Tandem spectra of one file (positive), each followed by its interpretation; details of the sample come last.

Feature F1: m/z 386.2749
strong (>30%): 59.0494 [C3H7O+] 89.0597 [C4H9O2+] 103.0754 [C5H11O2+] 133.0857 [C6H13O3+]
medium (5-30%): 73.0283 [C3H5O2+] 87.0441 [C4H7O2+] 101.0599 [C5H9O2+] 103.0389 [C4H7O3+] 117.0545 [C5H9O3+] 144.0656 147.1016 [C7H15O3+] 177.1124 [C8H17O4+] 191.1276 [C9H19O4+] 257.1495 317.0586
weak (<5%): 73.0648 [C4H9O+] 86.0600 146.0809
Annotation?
Composition C17H40NO8+; not identified further. Eluted at 162 s.

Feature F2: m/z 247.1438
strong (>30%): 84.0807 [C5H10N+] 105.0334 [C7H5O+] 129.1019 [C6H13N2O+]
medium (5-30%): 91.0542 [C7H7+] 120.0806 [C8H10N+] 139.0499 [C6H7N2O2+] 173.1071 [C11H13N2+ (loss of C3H6O2)] 201.1017 [C12H13N2O+ (loss of C2H6O)] 229.1333 [C14H17N2O+ (loss of H2O)] 247.1430 [C14H19N2O2+ precursor]
weak (<5%): 70.0651 [C4H8N+] 72.0806 85.0759 [C4H9N2+] 104.0495 112.0755 174.1270 219.1127
Best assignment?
Composition C14H19N2O2+; not identified further. Eluted at 163 s.

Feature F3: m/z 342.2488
strong (>30%): 59.0493 [C3H7O+] 89.0596 [C4H9O2+] 103.0753 [C5H11O2+] 133.0857 [C6H13O3+] 147.1015 [C7H15O3+] 213.1231
medium (5-30%): 86.0600 86.0963 87.0440 [C4H7O2+] 101.0596 [C5H9O2+] 102.0548 117.0909 [C6H13O2+] 145.0605 157.0607 161.1172 [C8H17O3+] 191.1272 205.1435 325.2222 [C15H33O7+ (loss of NH3)]
Identity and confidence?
Likely formula C15H32O7 ([M+NH4]+, ion C15H36NO7+). Likely class: Organooxygen compounds. Eluted at 163 s.
Structure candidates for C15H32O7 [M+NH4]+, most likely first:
- 11% CCOCCOCCOCCOCCOCCOCCOC
- 8% COCCOCCCOCCOCCOCCOCCOC (in silico)
- 3% OCCCOCCCOCCCOCCOCCOCCO (in silico)
- 78% something else

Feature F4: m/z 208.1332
strong (>30%): 72.0807 [C4H10N+] 90.0913 [C4H12NO+] 91.0542 [C7H7+] 105.0698 [C8H9+] 120.0806 [C8H10N+ (loss of C4H8O2)] 148.0757 [C9H10NO+ (loss of C3H8O)] 190.1224 [C12H16NO+ (loss of H2O)]
medium (5-30%): 84.9596 102.9704 122.0960 [C8H12N+ (loss of C4H6O2)] 136.0757 [C8H10NO+ (loss of C4H8O)] 143.9970 174.9848 184.9690 208.1331 [C12H18NO2+ precursor]
weak (<5%): 73.0646 [C4H9O+] 153.0731 180.1021 [C10H14NO2+ (loss of C2H4)]
Best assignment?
Composition C12H18NO2+; not identified further. Eluted at 164 s.

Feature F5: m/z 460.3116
strong (>30%): 89.0597 [C4H9O2+] 133.0858 [C6H13O3+]
medium (5-30%): 59.0494 [C3H7O+] 87.0441 [C4H7O2+] 103.0754 [C5H11O2+] 147.1017 [C7H15O3+] 177.1119 [C8H17O4+]
weak (<5%): 107.0702 131.0702 191.1274
Identity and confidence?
Likely formula C20H42O10 ([M+NH4]+, ion C20H46NO10+). Eluted at 165 s.
Structure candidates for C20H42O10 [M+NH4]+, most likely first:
- 9% CC(O)COC(C)COCCOCCOCCOCCOCCOCCOCCO (in silico)
- 6% CC(CO)OCC(C)OCCOCCOCCOCCOCCOCCOCCO (in silico)
- 85% something else

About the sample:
Sample origin: Ruegeria arenilitoris
Acquired on: Q Exactive Plus
Study design: Extracts of marine coral-associated bacterial isolates grown on different media were profiled by LC-MS/MS for molecular networking. The design is a survey of isolates rather than a controlled comparison.
Preparation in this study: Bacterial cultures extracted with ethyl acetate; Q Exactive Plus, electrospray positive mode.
Sample metadata: material: bacterial culture extract from marine coral isolate; method: Q Exactive Plus, positive ESI; extract: ethyl acetate
Dataset: 18 Bacterial Strains 03092020
